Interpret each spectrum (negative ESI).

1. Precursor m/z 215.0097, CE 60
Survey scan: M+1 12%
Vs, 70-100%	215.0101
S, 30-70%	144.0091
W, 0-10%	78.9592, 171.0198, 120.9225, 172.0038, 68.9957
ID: C10H3N2O4-; most likely C10H4N2O4 as [M-H]-. No structure assigned. Retention time: 10.0 min.
Chance of each structure for C10H4N2O4 [M-H]-: pyrrolo[3,4-f]isoindole-1,3,5,7-tetrone, O=c1[nH]c(=O)c2cc3c(=O)[nH]c(=O)c3cc12: 0.49 | pyrrolo[3,4-e]isoindole-1,3,6,8-tetrone, O=c1[nH]c(=O)c2c1ccc1c(=O)[nH]c(=O)c12: 0.11 | 3,5-diiminofuro[3,4-f][2]benzofuran-1,7-dione, N=c1oc(=O)c2cc3c(=O)oc(=N)c3cc12: 0.04 | other: 0.36

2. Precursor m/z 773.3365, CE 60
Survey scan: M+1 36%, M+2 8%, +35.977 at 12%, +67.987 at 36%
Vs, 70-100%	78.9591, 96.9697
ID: Unknown. Retention time: 10.0 min.

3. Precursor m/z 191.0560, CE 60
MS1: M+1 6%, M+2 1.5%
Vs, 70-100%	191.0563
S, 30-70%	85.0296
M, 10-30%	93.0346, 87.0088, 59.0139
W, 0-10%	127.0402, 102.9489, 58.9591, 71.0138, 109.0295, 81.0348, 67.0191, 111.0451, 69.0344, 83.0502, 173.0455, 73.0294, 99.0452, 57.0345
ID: Main product ions: 93.0346 C6H5O-, 87.0088 C3H3O3-, 85.0296 C4H5O2-, 59.0139 C2H3O2-. C7H12O6, seen as [M-H]-. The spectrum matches Quinic acid, O=C(O)C1(O)CC(O)C(O)C(O)C1 (MSI level 2). Class: Organooxygen compounds. Retention time: 10.0 min.

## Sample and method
Organism or sample type: Quercus ilex
Instrument: Thermo Q Exactive Orbitrap
Time: day 12
Treatment: control (watered, not inoculated)
Method: negative mode
Material: leaf
Run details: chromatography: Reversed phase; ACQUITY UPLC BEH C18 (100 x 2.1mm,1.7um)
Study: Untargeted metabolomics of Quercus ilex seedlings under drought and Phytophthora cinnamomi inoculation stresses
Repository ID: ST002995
